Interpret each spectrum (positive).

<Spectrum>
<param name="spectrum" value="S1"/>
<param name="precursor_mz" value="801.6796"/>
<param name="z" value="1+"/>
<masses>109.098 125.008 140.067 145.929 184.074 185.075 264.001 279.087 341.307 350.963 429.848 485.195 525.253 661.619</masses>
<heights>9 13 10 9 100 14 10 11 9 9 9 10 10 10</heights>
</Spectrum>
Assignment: Lipid: SM 41:1;O2 (C46H93N2O6P, [M+H]+). Sum composition; the individual chains are not resolved. Retention time: 437 s.

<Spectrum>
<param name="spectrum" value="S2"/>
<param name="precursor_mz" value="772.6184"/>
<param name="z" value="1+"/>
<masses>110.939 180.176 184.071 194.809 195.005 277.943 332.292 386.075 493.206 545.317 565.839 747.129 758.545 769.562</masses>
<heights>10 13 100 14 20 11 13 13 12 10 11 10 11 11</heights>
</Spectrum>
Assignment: ether phosphatidylcholine; PC O-36:2; C44H86NO7P; [M+H]+. Only the total of carbons and double bonds is known. Retention time: 467 s.
Fragment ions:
- 195.005: C5H8O6P+
- 332.292: C22H38NO+

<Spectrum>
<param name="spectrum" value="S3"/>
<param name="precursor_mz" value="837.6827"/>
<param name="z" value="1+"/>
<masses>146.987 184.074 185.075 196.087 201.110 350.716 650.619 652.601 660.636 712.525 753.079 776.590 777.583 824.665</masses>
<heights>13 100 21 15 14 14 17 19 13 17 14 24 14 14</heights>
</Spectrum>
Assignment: The ion is C47H95N2NaO6P+. This ion alone may not settle the call. Estimated probability 0.91. Retention time: 487 s.

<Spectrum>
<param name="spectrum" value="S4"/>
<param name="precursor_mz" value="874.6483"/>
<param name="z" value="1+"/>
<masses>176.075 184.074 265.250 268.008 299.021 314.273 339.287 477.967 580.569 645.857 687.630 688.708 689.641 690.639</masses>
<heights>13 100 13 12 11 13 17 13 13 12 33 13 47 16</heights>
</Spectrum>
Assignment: PS 42:1, C48H92NO10P, [M+H]+; phosphatidylserine by its class-specific fragments. Retention time: 521 s.
Fragment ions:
- 265.250: C18H33O+
- 339.287: C21H39O3+
- 687.630: C45H83O4+ (C3H10NO6P lost)
- 689.641: C45H85O4+ (C3H8NO6P lost)
- 690.639: C44H84NO4+ (C4H9O6P lost)

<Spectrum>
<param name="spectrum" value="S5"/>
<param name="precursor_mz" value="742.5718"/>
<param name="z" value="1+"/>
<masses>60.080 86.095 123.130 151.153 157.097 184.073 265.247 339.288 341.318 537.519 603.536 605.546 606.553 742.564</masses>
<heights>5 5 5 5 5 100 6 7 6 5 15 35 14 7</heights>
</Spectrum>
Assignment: ether phosphatidylcholine; PC O-34:3; C42H80NO7P; [M+H]+. Only the total of carbons and double bonds is known. Retention time: 563 s.
Fragment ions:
- 60.080: C3H10N+
- 86.095: C5H12N+
- 339.288: C21H39O3+
- 341.318: C25H41+
- 537.519: C35H69O3+
- 603.536: C39H71O4+ (C3H10NO3P lost)
- 605.546: C39H73O4+ (C3H8NO3P lost)
- 606.553: C35H77NO4P+ (C7H4O3 lost)
- 742.564: C42H81NO7P+ precursor

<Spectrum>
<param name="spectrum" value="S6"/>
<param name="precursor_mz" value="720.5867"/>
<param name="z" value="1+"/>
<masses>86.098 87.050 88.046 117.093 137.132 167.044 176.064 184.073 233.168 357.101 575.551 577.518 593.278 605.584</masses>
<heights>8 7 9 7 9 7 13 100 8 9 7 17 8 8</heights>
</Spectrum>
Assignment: Level 3: PC O-32:0 | C40H82NO7P | [M+H]+. Retention time: 601 s.
Fragment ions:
- 137.132: C10H17+
- 575.551: C35H76O3P+ (C5H7NO4 lost)
- 577.518: C37H69O4+ (C3H14NO3P lost)

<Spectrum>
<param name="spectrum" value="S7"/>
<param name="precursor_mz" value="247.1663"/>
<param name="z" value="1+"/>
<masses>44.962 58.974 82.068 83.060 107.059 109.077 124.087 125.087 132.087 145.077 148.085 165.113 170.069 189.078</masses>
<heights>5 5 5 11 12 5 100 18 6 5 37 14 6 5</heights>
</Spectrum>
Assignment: The ion is C12H19N6+. Estimated probability 0.92. Retention time: 793 s.
Fragment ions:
- 83.060: C4H7N2+ (C8H12N4 lost)
- 107.059: C6H7N2+ (C6H12N4 lost)
- 109.077: C6H9N2+ (C6H10N4 lost)
- 124.087: C6H10N3+ (C6H9N3 lost)
- 145.077: C9H9N2+ (C3H10N4 lost)
- 148.085: C8H10N3+ (C4H9N3 lost)
- 165.113: C8H13N4+ (C4H6N2 lost)

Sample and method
Instrument: maXis
Run type: blank
Project: 3D WinCF Tubes
